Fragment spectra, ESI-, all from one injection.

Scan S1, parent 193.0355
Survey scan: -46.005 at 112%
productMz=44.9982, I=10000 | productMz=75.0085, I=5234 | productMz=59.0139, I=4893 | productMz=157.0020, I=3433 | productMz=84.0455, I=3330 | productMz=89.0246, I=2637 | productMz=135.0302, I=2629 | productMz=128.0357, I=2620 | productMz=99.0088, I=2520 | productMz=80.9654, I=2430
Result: Peaks explained: 89.0246 C3H5O3-, 75.0085 C2H3O3-, 59.0139 C2H3O2-, 44.9982 CHO2-. The ion is C6H9O7-. Elutes at 222 s. Collision energy 30.

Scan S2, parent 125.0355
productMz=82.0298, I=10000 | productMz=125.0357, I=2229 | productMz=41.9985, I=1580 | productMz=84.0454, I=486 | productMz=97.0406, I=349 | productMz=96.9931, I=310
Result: Main product ions: 82.0298 C4H4NO-, 41.9985 CNO-. Likely formula C5H6N2O2 ([M-H]-, ion C5H5N2O2-). Elutes at 223 s. Collision energy 30.

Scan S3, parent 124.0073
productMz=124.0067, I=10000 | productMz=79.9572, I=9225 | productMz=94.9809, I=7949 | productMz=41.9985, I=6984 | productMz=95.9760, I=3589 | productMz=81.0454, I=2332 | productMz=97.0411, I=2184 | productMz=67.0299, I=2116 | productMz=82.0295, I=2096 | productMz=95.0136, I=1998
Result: Fragments: 94.9809 CH3O3S-, 41.9985 CNO-. Likely formula C2H7NO3S ([M-H]-, ion C2H6NO3S-). Elutes at 224 s. Collision energy 30.
Structure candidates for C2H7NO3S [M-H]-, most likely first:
0.38 Taurine, NCCS(=O)(=O)O
0.62 none of these

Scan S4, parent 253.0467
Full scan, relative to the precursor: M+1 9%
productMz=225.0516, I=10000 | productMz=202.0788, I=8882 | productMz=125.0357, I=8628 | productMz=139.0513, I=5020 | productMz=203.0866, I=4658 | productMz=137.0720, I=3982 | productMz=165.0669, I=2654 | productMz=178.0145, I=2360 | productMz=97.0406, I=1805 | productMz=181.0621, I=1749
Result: Main product ions: 225.0516 C9H9N2O5-, 139.0513 C6H7N2O2-, 137.0720 C7H9N2O-, 125.0357 C5H5N2O2-. Likely formula C10H10N2O6 ([M-H]-, ion C10H9N2O6-). Class: Carboxylic acids and derivatives. Elutes at 224 s. Collision energy 30.

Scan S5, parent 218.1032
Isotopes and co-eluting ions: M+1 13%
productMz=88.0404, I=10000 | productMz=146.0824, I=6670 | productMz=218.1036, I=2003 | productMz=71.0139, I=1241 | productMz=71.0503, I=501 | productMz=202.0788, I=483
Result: Fragments: 146.0824 C6H12NO3-, 88.0404 C3H6NO2-, 71.0139 C3H3O2-. Putatively pantothenic acid (C9H17NO5, [M-H]-): CC(C)(CO)C(O)C(=O)NCCC(=O)O. Compound class: Organic oxygen compounds > Organooxygen compounds. Elutes at 225 s. Collision energy 30.

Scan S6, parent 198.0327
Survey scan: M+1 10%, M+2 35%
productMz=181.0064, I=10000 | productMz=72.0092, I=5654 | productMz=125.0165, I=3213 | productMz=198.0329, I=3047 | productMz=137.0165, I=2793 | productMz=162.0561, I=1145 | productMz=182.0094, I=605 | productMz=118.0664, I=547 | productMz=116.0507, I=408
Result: Fragments: 181.0064 C9H6ClO2-, 162.0561 C9H8NO2-, 137.0165 C8H6Cl-, 125.0165 C7H6Cl-, 118.0664 C8H8N-, 72.0092 C2H2NO2-. The ion is C9H9ClNO2-. Class: Carboxylic acids and derivatives. Elutes at 225 s. Collision energy 30.

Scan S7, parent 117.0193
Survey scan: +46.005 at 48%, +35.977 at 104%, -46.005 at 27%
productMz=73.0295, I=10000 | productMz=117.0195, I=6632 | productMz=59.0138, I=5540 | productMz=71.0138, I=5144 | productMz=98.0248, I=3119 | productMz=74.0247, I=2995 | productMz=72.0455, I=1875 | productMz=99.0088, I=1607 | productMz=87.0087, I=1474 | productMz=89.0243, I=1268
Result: The ion is C4H5O4-. Elutes at 225 s. Collision energy 30.

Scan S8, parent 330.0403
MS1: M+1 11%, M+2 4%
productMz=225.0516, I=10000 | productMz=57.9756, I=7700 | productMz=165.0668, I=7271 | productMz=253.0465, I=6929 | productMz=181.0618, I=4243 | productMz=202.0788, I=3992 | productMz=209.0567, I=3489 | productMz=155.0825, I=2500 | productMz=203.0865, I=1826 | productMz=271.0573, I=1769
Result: Main product ions: 253.0465 C10H9N2O6-, 225.0516 C9H9N2O5-, 209.0567 C9H9N2O4-, 181.0618 C8H9N2O3-, 165.0668 C8H9N2O2-, 57.9756 CNS-. Likely formula C11H13N3O7S ([M-H]-, ion C11H12N3O7S-). Elutes at 226 s. Collision energy 30.

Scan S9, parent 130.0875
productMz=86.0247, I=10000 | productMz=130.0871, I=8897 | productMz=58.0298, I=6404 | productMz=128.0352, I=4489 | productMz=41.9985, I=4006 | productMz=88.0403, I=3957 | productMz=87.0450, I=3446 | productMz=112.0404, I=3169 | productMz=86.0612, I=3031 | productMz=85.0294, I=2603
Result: Main product ions: 88.0403 C3H6NO2-, 86.0247 C3H4NO2-, 58.0298 C2H4NO-, 41.9985 CNO-. The ion is C6H12NO2-. Elutes at 226 s. Collision energy 30.

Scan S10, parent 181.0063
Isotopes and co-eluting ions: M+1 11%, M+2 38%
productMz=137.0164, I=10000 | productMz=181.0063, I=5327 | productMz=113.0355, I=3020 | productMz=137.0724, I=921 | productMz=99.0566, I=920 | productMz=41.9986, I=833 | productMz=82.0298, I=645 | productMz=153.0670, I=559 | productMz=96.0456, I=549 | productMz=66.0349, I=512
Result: Likely formula C9H7ClO2 ([M-H]-, ion C9H6ClO2-). Elutes at 226 s. Collision energy 30.
Structure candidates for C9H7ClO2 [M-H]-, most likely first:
0.36 4-chlorocinnamic acid, O=C(O)C=Cc1ccc(Cl)cc1
0.05 3-(2-chlorophenyl)prop-2-enoic acid, O=C(O)C=Cc1ccccc1Cl
0.59 none of these

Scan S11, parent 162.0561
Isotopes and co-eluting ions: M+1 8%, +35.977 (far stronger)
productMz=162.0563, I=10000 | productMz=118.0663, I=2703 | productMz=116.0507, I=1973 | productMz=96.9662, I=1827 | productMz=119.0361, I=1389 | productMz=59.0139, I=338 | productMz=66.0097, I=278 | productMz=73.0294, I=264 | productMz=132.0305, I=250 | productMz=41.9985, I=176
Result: Fragment formulas: 118.0663 C8H8N-, 116.0507 C8H6N-, 59.0139 C2H3O2-. The ion is C9H8NO2-. Elutes at 226 s. Collision energy 30.

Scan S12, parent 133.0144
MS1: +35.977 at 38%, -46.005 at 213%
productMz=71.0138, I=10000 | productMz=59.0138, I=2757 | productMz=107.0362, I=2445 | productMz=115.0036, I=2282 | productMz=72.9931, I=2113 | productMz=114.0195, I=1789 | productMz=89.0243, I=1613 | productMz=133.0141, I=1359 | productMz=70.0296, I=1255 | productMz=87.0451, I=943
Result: Assigned ions: 115.0036 C4H3O4-, 71.0138 C3H3O2-, 59.0138 C2H3O2-. The ion is C4H5O5-. Elutes at 226 s. Collision energy 30.

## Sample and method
Mass spectrometer: Thermo Orbitrap Exploris 120
Preparation in this study: Cells scraped in cold 80% methanol, sonicated, dried under nitrogen, reconstituted; HILIC (BEH Amide) negative-mode Orbitrap Exploris 120, m/z 70-1050, MS2 HCD; pooled QC injected every 10 runs.
Run type: pooled QC
Run details: material: Tumor cells; chromatography: HILIC; ACQUITY UPLC BEH Amide (150 x 2.1 mm, 1.7 μm)
Title: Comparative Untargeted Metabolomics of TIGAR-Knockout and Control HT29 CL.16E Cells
